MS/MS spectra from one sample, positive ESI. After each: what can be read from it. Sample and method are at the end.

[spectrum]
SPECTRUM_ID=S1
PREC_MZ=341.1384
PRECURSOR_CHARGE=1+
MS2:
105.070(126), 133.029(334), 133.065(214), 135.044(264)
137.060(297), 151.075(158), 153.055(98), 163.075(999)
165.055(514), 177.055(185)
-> The ion is C20H21O5+. tR 665 s.
Fragment ions: m/z 105.070 C8H9+; m/z 133.029 C8H5O2+; m/z 133.065 C9H9O+; m/z 135.044 C8H7O2+; m/z 137.060 C8H9O2+; m/z 151.075 C9H11O2+; m/z 153.055 C8H9O3+; m/z 163.075 C10H11O2+; m/z 165.055 C9H9O3+; m/z 177.055 C10H9O3+

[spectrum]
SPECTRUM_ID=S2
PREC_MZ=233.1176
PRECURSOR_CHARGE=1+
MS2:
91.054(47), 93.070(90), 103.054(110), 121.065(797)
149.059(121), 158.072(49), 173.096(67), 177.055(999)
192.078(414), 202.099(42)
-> The ion is C14H17O3+. tR 666 s.
Fragment ions: m/z 91.054 C7H7+; m/z 93.070 C7H9+; m/z 103.054 C8H7+; m/z 121.065 C8H9O+; m/z 149.059 C9H9O2+; m/z 173.096 C12H13O+; m/z 177.055 C10H9O3+; m/z 192.078 C11H12O3+•

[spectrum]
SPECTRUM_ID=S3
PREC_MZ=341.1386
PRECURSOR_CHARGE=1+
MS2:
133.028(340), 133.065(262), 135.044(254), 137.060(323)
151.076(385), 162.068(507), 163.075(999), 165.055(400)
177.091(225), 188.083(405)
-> The ion is C20H21O5+. tR 668 s.
Fragment ions: m/z 133.028 C8H5O2+; m/z 133.065 C9H9O+; m/z 135.044 C8H7O2+; m/z 137.060 C8H9O2+; m/z 151.076 C9H11O2+; m/z 162.068 C10H10O2+•; m/z 163.075 C10H11O2+; m/z 165.055 C9H9O3+; m/z 177.091 C11H13O2+; m/z 188.083 C12H12O2+•

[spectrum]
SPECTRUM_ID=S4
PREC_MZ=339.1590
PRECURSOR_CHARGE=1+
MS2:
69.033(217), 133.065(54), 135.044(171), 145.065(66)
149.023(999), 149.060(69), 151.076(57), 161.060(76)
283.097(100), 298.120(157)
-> The ion is C21H23O4+. tR 670 s.
Fragment ions: m/z 69.033 C4H5O+; m/z 133.065 C9H9O+; m/z 135.044 C8H7O2+; m/z 145.065 C10H9O+; m/z 149.023 C8H5O3+; m/z 149.060 C9H9O2+; m/z 151.076 C9H11O2+; m/z 161.060 C10H9O2+; m/z 283.097 C17H15O4+; m/z 298.120 C18H18O4+•

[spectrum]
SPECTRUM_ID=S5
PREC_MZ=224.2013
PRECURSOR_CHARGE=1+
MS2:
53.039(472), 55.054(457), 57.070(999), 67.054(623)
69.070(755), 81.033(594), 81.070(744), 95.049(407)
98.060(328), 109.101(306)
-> Pellitorine, C14H25NO, [M+H]+, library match (level 2). SMILES C(=CC=CCCCCC)C(=O)NCC(C)C. Compound class: Lipids and lipid-like molecules > Fatty Acyls. tR 670 s.
Fragment ions: m/z 53.039 C4H5+; m/z 55.054 C4H7+; m/z 57.070 C4H9+; m/z 67.054 C5H7+; m/z 69.070 C5H9+; m/z 81.033 C5H5O+; m/z 81.070 C6H9+; m/z 95.049 C6H7O+; m/z 98.060 C5H8NO+; m/z 109.101 C8H13+

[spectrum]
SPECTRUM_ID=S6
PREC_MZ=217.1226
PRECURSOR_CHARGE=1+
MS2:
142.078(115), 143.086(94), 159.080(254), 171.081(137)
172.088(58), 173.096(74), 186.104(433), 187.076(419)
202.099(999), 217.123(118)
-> The ion is C14H17O2+. Possibly formed in the source. tR 671 s.
Fragment ions: m/z 142.078 C11H10+•; m/z 143.086 C11H11+; m/z 159.080 C11H11O+; m/z 171.081 C12H11O+; m/z 173.096 C12H13O+; m/z 186.104 C13H14O+•; m/z 187.076 C12H11O2+; m/z 202.099 C13H14O2+•; m/z 217.123 C14H17O2+ (precursor)

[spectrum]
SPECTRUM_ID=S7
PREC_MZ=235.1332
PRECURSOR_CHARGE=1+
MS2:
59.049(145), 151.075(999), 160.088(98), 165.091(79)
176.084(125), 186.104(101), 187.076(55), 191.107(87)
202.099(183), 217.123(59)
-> The ion is C14H19O3+. tR 671 s.
Fragment ions: m/z 59.049 C3H7O+; m/z 151.075 C9H11O2+; m/z 165.091 C10H13O2+; m/z 176.084 C11H12O2+•; m/z 186.104 C13H14O+•; m/z 187.076 C12H11O2+; m/z 191.107 C12H15O2+; m/z 202.099 C13H14O2+•; m/z 217.123 C14H17O2+

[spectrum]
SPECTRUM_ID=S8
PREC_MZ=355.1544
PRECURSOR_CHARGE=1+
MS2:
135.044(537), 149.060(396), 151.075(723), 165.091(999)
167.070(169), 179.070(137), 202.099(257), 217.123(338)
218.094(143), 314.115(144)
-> The ion is C21H23O5+. tR 672 s.
Fragment ions: m/z 135.044 C8H7O2+; m/z 149.060 C9H9O2+; m/z 151.075 C9H11O2+; m/z 165.091 C10H13O2+; m/z 167.070 C9H11O3+; m/z 179.070 C10H11O3+; m/z 202.099 C13H14O2+•; m/z 217.123 C14H17O2+; m/z 218.094 C13H14O3+•; m/z 314.115 C18H18O5+•

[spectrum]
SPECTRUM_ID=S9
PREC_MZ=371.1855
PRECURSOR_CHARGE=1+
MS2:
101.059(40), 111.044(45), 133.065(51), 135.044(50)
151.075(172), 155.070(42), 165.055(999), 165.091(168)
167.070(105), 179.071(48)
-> The ion is C22H27O5+. tR 672 s.
Fragment ions: m/z 111.044 C6H7O2+; m/z 133.065 C9H9O+; m/z 135.044 C8H7O2+; m/z 151.075 C9H11O2+; m/z 155.070 C8H11O3+; m/z 165.055 C9H9O3+; m/z 165.091 C10H13O2+; m/z 167.070 C9H11O3+; m/z 179.071 C10H11O3+

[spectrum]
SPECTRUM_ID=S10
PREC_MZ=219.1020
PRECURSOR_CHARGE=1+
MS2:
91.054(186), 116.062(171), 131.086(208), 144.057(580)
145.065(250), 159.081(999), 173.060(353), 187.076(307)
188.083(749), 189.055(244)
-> The ion is C13H15O3+. tR 672 s.
Fragment ions: m/z 91.054 C7H7+; m/z 116.062 C9H8+•; m/z 131.086 C10H11+; m/z 144.057 C10H8O+•; m/z 145.065 C10H9O+; m/z 159.081 C11H11O+; m/z 173.060 C11H9O2+; m/z 187.076 C12H11O2+; m/z 188.083 C12H12O2+•; m/z 189.055 C11H9O3+

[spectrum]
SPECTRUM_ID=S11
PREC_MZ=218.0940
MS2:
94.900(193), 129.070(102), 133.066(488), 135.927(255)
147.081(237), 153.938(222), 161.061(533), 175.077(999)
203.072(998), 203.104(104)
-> No annotation. tR 673 s.

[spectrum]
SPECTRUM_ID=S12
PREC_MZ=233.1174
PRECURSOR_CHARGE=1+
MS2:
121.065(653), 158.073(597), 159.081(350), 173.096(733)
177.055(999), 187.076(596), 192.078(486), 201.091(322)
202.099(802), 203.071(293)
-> The ion is C14H17O3+. tR 675 s.
Fragment ions: m/z 121.065 C8H9O+; m/z 158.073 C11H10O+•; m/z 159.081 C11H11O+; m/z 173.096 C12H13O+; m/z 177.055 C10H9O3+; m/z 187.076 C12H11O2+; m/z 192.078 C11H12O3+•; m/z 201.091 C13H13O2+; m/z 202.099 C13H14O2+•; m/z 203.071 C12H11O3+

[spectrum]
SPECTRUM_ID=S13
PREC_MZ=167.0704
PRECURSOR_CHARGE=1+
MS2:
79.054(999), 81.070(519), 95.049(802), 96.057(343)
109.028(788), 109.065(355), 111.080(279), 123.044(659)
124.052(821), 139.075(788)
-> The ion is C9H11O3+. Possibly an in-source product of S8. tR 675 s.
Fragment ions: m/z 79.054 C6H7+; m/z 81.070 C6H9+; m/z 95.049 C6H7O+; m/z 109.028 C6H5O2+; m/z 109.065 C7H9O+; m/z 111.080 C7H11O+; m/z 123.044 C7H7O2+; m/z 124.052 C7H8O2+•; m/z 139.075 C8H11O2+

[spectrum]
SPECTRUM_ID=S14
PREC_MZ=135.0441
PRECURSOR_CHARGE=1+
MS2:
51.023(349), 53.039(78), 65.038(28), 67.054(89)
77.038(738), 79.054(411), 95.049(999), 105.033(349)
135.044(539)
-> The ion is C8H7O2+. tR 675 s.
Fragment ions: m/z 51.023 C4H3+; m/z 53.039 C4H5+; m/z 77.038 C6H5+; m/z 79.054 C6H7+; m/z 105.033 C7H5O+; m/z 135.044 C8H7O2+ (precursor)

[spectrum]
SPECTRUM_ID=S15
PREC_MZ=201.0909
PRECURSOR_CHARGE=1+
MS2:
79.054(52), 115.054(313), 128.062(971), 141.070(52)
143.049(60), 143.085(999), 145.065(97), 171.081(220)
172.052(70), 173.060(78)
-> The ion is C13H13O2+. tR 675 s.
Fragment ions: m/z 79.054 C6H7+; m/z 115.054 C9H7+; m/z 128.062 C10H8+•; m/z 141.070 C11H9+; m/z 143.049 C10H7O+; m/z 143.085 C11H11+; m/z 145.065 C10H9O+; m/z 171.081 C12H11O+; m/z 173.060 C11H9O2+

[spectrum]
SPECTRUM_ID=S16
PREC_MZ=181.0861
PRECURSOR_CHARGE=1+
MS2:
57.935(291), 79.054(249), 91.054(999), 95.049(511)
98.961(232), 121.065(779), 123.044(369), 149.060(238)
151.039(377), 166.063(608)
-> The ion is C10H13O3+. tR 675 s.
Fragment ions: m/z 79.054 C6H7+; m/z 91.054 C7H7+; m/z 95.049 C6H7O+; m/z 121.065 C8H9O+; m/z 123.044 C7H7O2+; m/z 149.060 C9H9O2+; m/z 151.039 C8H7O3+; m/z 166.063 C9H10O3+•

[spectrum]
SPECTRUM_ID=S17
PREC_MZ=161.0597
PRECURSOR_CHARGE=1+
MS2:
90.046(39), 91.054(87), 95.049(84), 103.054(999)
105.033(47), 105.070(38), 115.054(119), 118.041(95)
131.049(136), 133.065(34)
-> The ion is C10H9O2+. Co-elutes with S11, which gives this ion as a fragment: possibly formed in the source. tR 675 s.
Fragment ions: m/z 91.054 C7H7+; m/z 95.049 C6H7O+; m/z 103.054 C8H7+; m/z 105.033 C7H5O+; m/z 115.054 C9H7+; m/z 131.049 C9H7O+

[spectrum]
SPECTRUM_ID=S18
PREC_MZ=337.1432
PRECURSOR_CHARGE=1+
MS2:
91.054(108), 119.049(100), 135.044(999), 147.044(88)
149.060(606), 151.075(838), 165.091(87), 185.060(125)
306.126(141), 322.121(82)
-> The ion is C21H21O4+. tR 675 s.
Fragment ions: m/z 91.054 C7H7+; m/z 119.049 C8H7O+; m/z 135.044 C8H7O2+; m/z 147.044 C9H7O2+; m/z 149.060 C9H9O2+; m/z 151.075 C9H11O2+; m/z 165.091 C10H13O2+; m/z 185.060 C12H9O2+

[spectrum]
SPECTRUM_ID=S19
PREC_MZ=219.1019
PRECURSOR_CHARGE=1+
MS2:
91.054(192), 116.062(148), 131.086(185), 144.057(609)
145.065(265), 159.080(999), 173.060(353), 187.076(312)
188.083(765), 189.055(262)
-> The ion is C13H15O3+. tR 675 s.
Fragment ions: m/z 91.054 C7H7+; m/z 116.062 C9H8+•; m/z 131.086 C10H11+; m/z 144.057 C10H8O+•; m/z 145.065 C10H9O+; m/z 159.080 C11H11O+; m/z 173.060 C11H9O2+; m/z 187.076 C12H11O2+; m/z 188.083 C12H12O2+•; m/z 189.055 C11H9O3+

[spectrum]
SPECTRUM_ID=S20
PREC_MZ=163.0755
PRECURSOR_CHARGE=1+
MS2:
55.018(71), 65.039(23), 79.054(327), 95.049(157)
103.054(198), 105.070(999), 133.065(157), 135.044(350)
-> The ion is C10H11O2+. tR 683 s.
Fragment ions: m/z 55.018 C3H3O+; m/z 79.054 C6H7+; m/z 95.049 C6H7O+; m/z 103.054 C8H7+; m/z 105.070 C8H9+; m/z 133.065 C9H9O+; m/z 135.044 C8H7O2+

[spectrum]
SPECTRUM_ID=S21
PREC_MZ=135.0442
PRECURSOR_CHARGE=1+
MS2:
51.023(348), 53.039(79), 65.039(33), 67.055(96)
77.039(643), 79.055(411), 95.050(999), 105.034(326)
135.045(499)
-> The ion is C8H7O2+. tR 683 s.
Fragment ions: m/z 51.023 C4H3+; m/z 53.039 C4H5+; m/z 77.039 C6H5+; m/z 79.055 C6H7+; m/z 105.034 C7H5O+; m/z 135.045 C8H7O2+ (precursor)

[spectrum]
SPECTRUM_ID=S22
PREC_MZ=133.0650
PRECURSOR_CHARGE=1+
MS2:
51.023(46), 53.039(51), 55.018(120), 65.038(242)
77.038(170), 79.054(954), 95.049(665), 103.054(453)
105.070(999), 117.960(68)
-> The ion is C9H9O+. May be an in-source fragment of S20. tR 683 s.
Fragment ions: m/z 51.023 C4H3+; m/z 53.039 C4H5+; m/z 55.018 C3H3O+; m/z 65.038 C5H5+; m/z 77.038 C6H5+; m/z 79.054 C6H7+; m/z 95.049 C6H7O+; m/z 103.054 C8H7+; m/z 105.070 C8H9+

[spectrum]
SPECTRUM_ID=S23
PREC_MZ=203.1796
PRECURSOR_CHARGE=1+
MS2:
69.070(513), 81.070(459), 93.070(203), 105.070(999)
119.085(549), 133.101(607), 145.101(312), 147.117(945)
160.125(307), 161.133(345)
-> The ion is C15H23+. tR 684 s.
Fragment ions: m/z 69.070 C5H9+; m/z 81.070 C6H9+; m/z 93.070 C7H9+; m/z 105.070 C8H9+; m/z 119.085 C9H11+; m/z 133.101 C10H13+; m/z 145.101 C11H13+; m/z 147.117 C11H15+; m/z 160.125 C12H16+•; m/z 161.133 C12H17+

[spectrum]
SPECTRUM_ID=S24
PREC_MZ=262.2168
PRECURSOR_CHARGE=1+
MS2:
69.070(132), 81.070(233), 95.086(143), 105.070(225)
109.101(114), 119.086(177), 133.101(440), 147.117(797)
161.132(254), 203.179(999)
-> The ion is C17H28NO+. tR 685 s.
Fragment ions: m/z 69.070 C5H9+; m/z 81.070 C6H9+; m/z 95.086 C7H11+; m/z 105.070 C8H9+; m/z 109.101 C8H13+; m/z 119.086 C9H11+; m/z 133.101 C10H13+; m/z 147.117 C11H15+; m/z 161.132 C12H17+; m/z 203.179 C15H23+

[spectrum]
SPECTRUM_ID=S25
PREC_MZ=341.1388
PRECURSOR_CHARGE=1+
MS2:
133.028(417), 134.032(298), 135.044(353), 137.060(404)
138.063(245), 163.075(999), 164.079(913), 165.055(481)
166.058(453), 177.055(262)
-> The ion is C20H21O5+. tR 688 s.
Fragment ions: m/z 133.028 C8H5O2+; m/z 135.044 C8H7O2+; m/z 137.060 C8H9O2+; m/z 163.075 C10H11O2+; m/z 165.055 C9H9O3+; m/z 177.055 C10H9O3+

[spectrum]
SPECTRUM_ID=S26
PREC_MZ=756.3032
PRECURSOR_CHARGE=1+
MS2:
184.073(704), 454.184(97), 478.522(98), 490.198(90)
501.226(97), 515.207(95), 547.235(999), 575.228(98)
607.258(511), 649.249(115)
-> Not annotated. tR 688 s.

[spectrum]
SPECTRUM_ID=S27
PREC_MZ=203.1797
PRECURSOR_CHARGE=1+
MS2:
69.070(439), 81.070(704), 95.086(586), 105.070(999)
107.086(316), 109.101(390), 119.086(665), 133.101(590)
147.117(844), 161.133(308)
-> The ion is C15H23+. tR 689 s.
Fragment ions: m/z 69.070 C5H9+; m/z 81.070 C6H9+; m/z 95.086 C7H11+; m/z 105.070 C8H9+; m/z 107.086 C8H11+; m/z 109.101 C8H13+; m/z 119.086 C9H11+; m/z 133.101 C10H13+; m/z 147.117 C11H15+; m/z 161.133 C12H17+

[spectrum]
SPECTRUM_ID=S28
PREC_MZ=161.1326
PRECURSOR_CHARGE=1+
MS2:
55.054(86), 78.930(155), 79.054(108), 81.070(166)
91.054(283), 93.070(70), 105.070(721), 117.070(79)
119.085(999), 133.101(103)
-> The ion is C12H17+. tR 689 s.
Fragment ions: m/z 55.054 C4H7+; m/z 79.054 C6H7+; m/z 81.070 C6H9+; m/z 91.054 C7H7+; m/z 93.070 C7H9+; m/z 105.070 C8H9+; m/z 117.070 C9H9+; m/z 119.085 C9H11+; m/z 133.101 C10H13+

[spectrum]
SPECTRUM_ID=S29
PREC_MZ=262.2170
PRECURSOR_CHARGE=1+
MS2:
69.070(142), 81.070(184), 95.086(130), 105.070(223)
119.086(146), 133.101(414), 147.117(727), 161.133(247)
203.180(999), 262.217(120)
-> The ion is C17H28NO+. tR 690 s.
Fragment ions: m/z 69.070 C5H9+; m/z 81.070 C6H9+; m/z 95.086 C7H11+; m/z 105.070 C8H9+; m/z 119.086 C9H11+; m/z 133.101 C10H13+; m/z 147.117 C11H15+; m/z 161.133 C12H17+; m/z 203.180 C15H23+; m/z 262.217 C17H28NO+ (precursor)

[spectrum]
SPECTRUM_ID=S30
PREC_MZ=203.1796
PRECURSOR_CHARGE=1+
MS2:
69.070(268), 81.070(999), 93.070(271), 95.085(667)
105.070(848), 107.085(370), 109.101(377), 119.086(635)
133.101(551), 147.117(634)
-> The ion is C15H23+. tR 691 s.
Fragment ions: m/z 69.070 C5H9+; m/z 81.070 C6H9+; m/z 93.070 C7H9+; m/z 95.085 C7H11+; m/z 105.070 C8H9+; m/z 107.085 C8H11+; m/z 109.101 C8H13+; m/z 119.086 C9H11+; m/z 133.101 C10H13+; m/z 147.117 C11H15+

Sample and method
Species: Piper
Instrument: Orbitrap ID-X
Preparation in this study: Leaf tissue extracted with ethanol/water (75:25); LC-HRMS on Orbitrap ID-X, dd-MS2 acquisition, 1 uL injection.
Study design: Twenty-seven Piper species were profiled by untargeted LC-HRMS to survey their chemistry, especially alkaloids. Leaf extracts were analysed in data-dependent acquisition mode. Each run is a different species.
This injection: extract: ethanol/water 75:25; material: leaf; method: LC-HRMS Orbitrap ID-X, dd-MS2, 1 uL injection
Title: Piper Plants LC-HRMS Screening
Tags: Piper, Plants, DDA Acquisition, Alkaloids
Accession: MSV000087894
